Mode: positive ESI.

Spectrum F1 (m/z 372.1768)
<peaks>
70.0652=5 C4H8N+
84.0444=76 C4H6NO+
86.0964=67 C5H12N+
102.0549=38 C4H8NO2+
129.0657=5 C5H9N2O2+
130.0499=28 C5H8NO3+
141.0658=5 C6H9N2O2+
148.0603=100 C5H10NO4+
197.1284=35 C10H17N2O2+
225.1232=16 C11H17N2O3+
354.1647=7 C16H24N3O6+ (H2O lost)
372.1756=11 precursor
</peaks>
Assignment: Ion C16H26N3O7+, likely [M+H]+ of C16H25N3O7; structure open. Retention time: 3.2 min.
Structure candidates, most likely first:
CC(C)CC(NC(=O)C1CCC(=O)N1)C(=O)NC(CCC(=O)O)C(=O)O as [M+H]+ (in silico): 0.15
Glu-Leu-Glu, CC(C)CC(NC(=O)C(N)CCC(=O)O)C(=O)NC(CCC(=O)O)C(=O)O as [M+H-H2O]+: 0.10
not listed: 0.75

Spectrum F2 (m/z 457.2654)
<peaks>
70.0651=100 C4H8N+
71.0685=14
72.0807=6 C4H10N+
84.0443=10 C4H6NO+
86.0964=6 C5H12N+
215.1389=22 C10H19N2O3+
216.1422=19
217.1439=15
245.1129=25 C10H17N2O5+
457.2678=9 precursor
</peaks>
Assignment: The ion is C21H37N4O7+. Class: Polypeptides. Retention time: 3.2 min.

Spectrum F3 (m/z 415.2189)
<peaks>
70.0652=100 C4H8N+
84.0445=5 C4H6NO+
86.0964=4 C5H12N+
102.0549=6 C4H8NO2+
141.0659=6 C6H9N2O2+
159.0762=4 C6H11N2O3+
229.1545=80 C11H21N2O3+
415.2141=11 precursor
</peaks>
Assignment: Ion C18H31N4O7+, likely [M+H]+ of C18H30N4O7; structure open. Retention time: 3.1 min.
Structure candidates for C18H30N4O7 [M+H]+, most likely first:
CCC(C)C(NC(=O)C1CCCN1C(=O)CNC(=O)C(N)CCC(=O)O)C(=O)O (in silico): 0.06
CC(C)CC(NC(=O)C1CCCN1C(=O)CNC(=O)C(N)CCC(=O)O)C(=O)O (in silico): 0.04
not listed: 0.90

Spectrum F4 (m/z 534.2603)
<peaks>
56.0498=100 C3H6N+
70.0652=68 C4H8N+
74.0600=4 C3H8NO+
113.0712=5 C5H9N2O+
120.0482=8 C4H10NOS+
141.0661=5 C6H9N2O2+
224.1029=7 C10H14N3O3+
229.1547=27 C11H21N2O3+
288.1010=5
306.1118=34 C11H20N3O5S+
376.1891=4 C16H30N3O5S+
534.2594=98 precursor
</peaks>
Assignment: Ion C22H40N5O8S+, likely [M+H]+ of C22H39N5O8S; structure open. Retention time: 3.2 min.

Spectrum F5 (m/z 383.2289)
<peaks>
56.0497=10 C3H6N+
70.0652=100 C4H8N+
84.0444=12 C4H6NO+
84.0807=12 C5H10N+
127.0866=11 C6H11N2O+
129.1024=5 C6H13N2O+
130.0862=4 C6H12NO2+
147.1125=7 C6H15N2O2+
155.0815=10 C7H11N2O2+
167.0813=9 C8H11N2O2+
195.0765=6 C9H11N2O3+
196.0610=4 C9H10NO4+
217.1336=5 C13H17N2O+
229.1544=16 C11H21N2O3+
244.1652=18 C11H22N3O3+
259.0747=10
341.6812=5
374.1824=5
383.2287=31 precursor
</peaks>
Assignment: Ion C18H31N4O5+, likely [M+H]+ of C18H30N4O5; structure open. Class: Polypeptides. Retention time: 3.2 min.

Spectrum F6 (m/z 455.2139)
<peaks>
70.0652=100 C4H8N+
84.0444=17 C4H6NO+
169.1334=4 C9H17N2O+
215.1389=73 C10H19N2O3+
455.2129=29 precursor
</peaks>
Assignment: The ion is C20H31N4O8+. Retention time: 3.2 min.

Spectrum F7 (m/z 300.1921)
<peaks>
70.0652=32 C4H8N+
84.0444=9 C4H6NO+
86.0964=70 C5H12N+
116.0706=100 C5H10NO2+
157.1335=27 C8H17N2O+
185.1284=14 C9H17N2O2+
197.1283=10 C10H17N2O2+
225.1236=5 C11H17N2O3+ (C3H9NO lost)
</peaks>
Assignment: Ion C14H26N3O4+, likely [M+H]+ of C14H25N3O4; structure open. Retention time: 3.1 min.
Structure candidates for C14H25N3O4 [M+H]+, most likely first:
Ala-Ile-Pro, CCC(C)C(NC(=O)C(C)N)C(=O)N1CCCC1C(=O)O: 0.11
Ala-Leu-Pro, CC(C)CC(NC(=O)C(C)N)C(=O)N1CCCC1C(=O)O: 0.09
not listed: 0.80

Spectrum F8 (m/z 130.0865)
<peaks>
61.0286=100 C2H5O2+ (C4H7N lost)
84.0444=18 C4H6NO+ (C2H6O lost)
84.0808=7 C5H10N+ (CH2O2 lost)
89.0596=17 C4H9O2+ (C2H3N lost)
</peaks>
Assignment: Ion C6H12NO2+, likely [M+H]+ of C6H11NO2; structure open. Retention time: 3.1 min.

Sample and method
Sample origin: Pseudomonas aeruginosa
Mass spectrometer: Q Exactive
Study design: Eight clinical Pseudomonas aeruginosa isolates from cystic fibrosis patients were cultured in LB and extracted with three solvent methods to profile specialized metabolites such as quinolones, rhamnolipids, phenazines and pyochelins. Extraction solvent effects on metabolite diversity were compared.
Sample: health: cystic fibrosis clinical isolate; medium: Lysogeny Broth (LB); extract: ethyl acetate then methanol; strain: isolate VVP3; material: culture
Dataset: P aeruginosa specialized metabolome
MassIVE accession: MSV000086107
